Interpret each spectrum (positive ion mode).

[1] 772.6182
772.617 100 precursor
184.073 24 C5H15NO4P+
761.590 11
761.638 8
760.634 3
760.584 2
185.076 1
What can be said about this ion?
ether phosphatidylcholine; PC O-36:2; C44H86NO7P; [M+H]+. RT = 7.5 min

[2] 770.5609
629.549 100 C41H73O4+
184.073 57 C5H15NO4P+
605.314 12
279.115 3
What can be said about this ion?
Composition C43H81NO8P+; not identified further. Likely class: Glycerophospholipids. Confidence 0.97. RT = 7.3 min

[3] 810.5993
810.596 100 precursor
184.073 38 C5H15NO4P+
808.003 6
125.000 2 C2H6O4P+
184.960 2
808.581 2
185.068 2
524.370 2 C26H55NO7P+
Identity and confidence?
phosphatidylcholine; PC 38:4; C46H84NO8P; [M+H]+. Sum composition; the individual chains are not resolved. RT = 7.0 min

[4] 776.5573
776.563 100 precursor
385.274 31
392.293 14
635.539 8 C43H71O3+
752.557 8
184.073 4 C5H15NO4P+
508.281 2 C27H43NO6P+
307.299 1
611.539 1
361.274 1
758.545 1
What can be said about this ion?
Composition C45H79NO7P+; not identified further. Likely class: Glycerophospholipids. Confidence 1.00. RT = 7.3 min

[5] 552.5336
534.524 100 C35H68NO2+ loss of H2O
264.269 73 C18H34N+
552.534 16 precursor
282.279 9 C18H36NO+
516.513 9 C35H66NO+ loss of 2 H2O
252.268 6 C17H34N+
515.412 5
Best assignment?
Level 3: Cer 18:1;O2/17:0 | C35H69NO3 | [M+H]+. RT = 7.3 min

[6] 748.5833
745.609 100
748.584 95 precursor
604.537 60
184.073 54 C5H15NO4P+
745.538 5
603.533 4
Annotation?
Level 3: PC 33:0 | C41H82NO8P | [M+H]+. Only the total of carbons and double bonds is known. RT = 7.0 min

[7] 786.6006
786.594 100 precursor
184.073 40 C5H15NO4P+
784.078 7
125.000 2 C2H6O4P+
184.960 2
185.066 2
524.368 1
What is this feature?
[M+H]+ of PC 36:2, C44H84NO8P (rule-based lipid annotation). RT = 7.0 min

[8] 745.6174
745.607 100
604.539 43
184.074 30 C5H15NO4P+
597.487 4
603.534 3
632.523 2
615.499 2
337.274 2
What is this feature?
Fragments are those of a sphingomyelin. Mass fits SM 37:1;O2, C42H85N2O6P, as [M+H]+. RT = 7.0 min

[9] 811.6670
811.660 100 precursor
184.073 51 C5H15NO4P+
793.654 6 C47H90N2O5P+ loss of H2O
809.065 5
124.999 2
807.627 2
184.959 2
Best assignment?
Level 3: SM 42:3;O2 | C47H91N2O6P | [M+H]+. Sum composition; the individual chains are not resolved. RT = 7.5 min

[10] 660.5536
601.517 100 C39H69O4+ loss of C2H5NO
339.289 71 C21H39O3+
337.273 45 C21H37O3+
636.553 38
660.554 19 precursor
625.516 18 C41H69O4+ loss of H2O + NH3
619.526 15 C39H71O5+ loss of C2H3N
643.528 11 C41H71O5+ loss of NH3
287.237 5 C20H31O+
What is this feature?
Composition C41H74NO5+; not identified further. Likely class: Glycerolipids. Confidence 1.00. RT = 7.7 min

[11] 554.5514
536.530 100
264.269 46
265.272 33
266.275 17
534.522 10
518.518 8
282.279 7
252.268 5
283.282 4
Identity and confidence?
Not annotated. RT = 7.2 min

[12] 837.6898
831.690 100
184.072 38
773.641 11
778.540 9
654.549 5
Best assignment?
Unknown. RT = 7.7 min

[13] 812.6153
812.611 100 precursor
184.073 40 C5H15NO4P+
810.012 5
794.600 3 C46H85NO7P+ loss of H2O
125.000 1
184.960 1
524.369 1
Identity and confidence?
phosphatidylcholine; PC 38:3; C46H86NO8P; [M+H]+. RT = 7.3 min

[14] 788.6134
788.611 100 precursor
184.073 38 C5H15NO4P+
786.088 4
746.598 2
Identity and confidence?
Fragments are those of a phosphatidylcholine. Mass fits PC 36:1, C44H86NO8P, as [M+H]+. RT = 7.6 min

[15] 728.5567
728.557 100 precursor
337.273 42 C21H37O3+
605.313 31
392.291 20
587.538 12 C39H71O3+
279.113 11 C15H20O3P+
223.051 4 C11H12O3P+
339.288 4 C21H39O3+
271.204 3 C19H27O+
335.176 3 C19H28O3P+
460.281 3 C23H43NO6P+
390.276 2
297.124 2
307.298 2
343.085 2
215.142 1
549.252 1
294.314 1
493.190 1
Best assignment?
Ion C41H79NO7P+, likely [M+H]+ of C41H78NO7P; structure open. Likely class: Glycerophospholipids. Confidence 0.99. RT = 7.5 min

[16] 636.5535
601.518 100 C39H69O4+ loss of H2O + NH3
636.555 65 precursor
339.289 56 C21H39O3+
337.274 50 C21H37O3+
619.529 20 C39H71O5+ loss of NH3
575.501 9 C37H67O4+ loss of C2H7NO
What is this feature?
Head-group and chain ions give diacylglycerol: DG 18:1_18:2, C39H70O5, [M+NH4]+. Chain lengths come from the fragments; sn-positions and double-bond positions are open. May be an in-source fragment of scan 10. RT = 7.7 min

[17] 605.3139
605.311 100 precursor
279.114 26
335.177 20
271.205 9 C19H27O+
223.052 7
549.251 5
297.125 4
215.142 3 C15H19O+
493.189 3
343.085 3
241.062 2
603.376 2
243.174 2 C17H23O+
361.096 2
523.469 1
213.163 1 C16H21+
437.125 1
159.080 1 C11H11O+
399.147 1
417.157 1
353.186 1
147.117 1
Best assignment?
Level 3: C33H50O6P2 | [M+H]+ | Bis (2,4-di-tert-butylphenyl) pentaerythritol diphosphite or isomer | CC(C)(C)c1ccc(OP2OCC3(CO2)COP(Oc2ccc(C(C)(C)C)cc2C(C)(C)C)OC3)c(C(C)(C)C)c1. RT = 7.4 min

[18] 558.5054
523.471 100 C33H63O4+ loss of H2O + NH3
285.241 28 C17H33O3+
313.277 17
523.497 17
211.204 4 C14H27O+
Identity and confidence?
Level 3: DG 14:0_16:0 | C33H64O5 | [M+NH4]+. The spectrum gives chain length, not branching or attachment site. RT = 7.4 min

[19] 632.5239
597.485 100 C39H65O4+ loss of H2O + NH3
632.522 72 precursor
615.500 67 C39H67O5+ loss of NH3
337.273 57 C21H37O3+
335.258 24 C21H35O3+
339.287 9 C21H39O3+
261.221 8 C18H29O+
145.100 6 C11H13+
243.213 5
131.086 5 C10H11+
135.116 4 C10H15+
311.254 4
175.147 3
147.118 3
353.266 3
What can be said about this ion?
Lipid: DG 18:2_18:3 (C39H66O5, [M+NH4]+). Double-bond positions are not determined. RT = 7.0 min

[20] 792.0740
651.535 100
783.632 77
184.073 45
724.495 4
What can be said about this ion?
No confident match or formula. RT = 6.9 min

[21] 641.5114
641.511 100 precursor
601.519 40
589.519 26
325.273 9
624.552 9
339.289 9
327.290 5 C20H39O3+
337.274 4
478.391 3
What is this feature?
Best ion formula, uncertain: C39H70NaO5+. RT = 7.8 min

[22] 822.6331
822.633 100 precursor
820.620 32
184.073 21 C5H15NO4P+
762.597 3
813.616 1
764.603 1
What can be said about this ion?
[M+H]+ of PC O-40:5, C48H88NO7P (rule-based lipid annotation). Sum composition; the individual chains are not resolved. RT = 7.4 min

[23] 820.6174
820.619 100 precursor
184.073 26 C5H15NO4P+
813.618 23
762.597 7
185.076 1
What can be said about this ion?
Lipid: PC O-40:6 (C48H86NO7P, [M+H]+). RT = 7.4 min

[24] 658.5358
608.321 100
573.484 87 C37H65O4+ loss of C4H7NO
658.539 38 precursor
337.273 33 C21H37O3+
623.502 29 C41H67O4+ loss of H2O + NH3
641.511 25 C41H69O5+ loss of NH3
313.271 22 C19H37O3+
608.522 20 C37H70NO5+ loss of C4H2
610.581 19
339.286 19 C21H39O3+
591.498 15 C37H67O5+ loss of C4H5N
575.492 11
335.258 10 C21H35O3+
281.118 7 C18H17O3+
311.256 7 C19H35O3+
361.273 6 C23H37O3+
336.179 6 C18H26NO5+
279.112 5
337.182 5 C22H25O3+
287.238 5 C20H31O+
280.119 5 C14H18NO5+
261.219 4
What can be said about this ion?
Level 3: DG 38:6 | C41H68O5 | [M+NH4]+. Sum composition; the individual chains are not resolved. RT = 7.4 min

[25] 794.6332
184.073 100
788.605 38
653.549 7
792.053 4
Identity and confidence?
No annotation. RT = 7.3 min

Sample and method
Run type: pooled QC
Project: Metabolomics Workbench ST000668 - GNPS - Diet manipulation on the lipidome
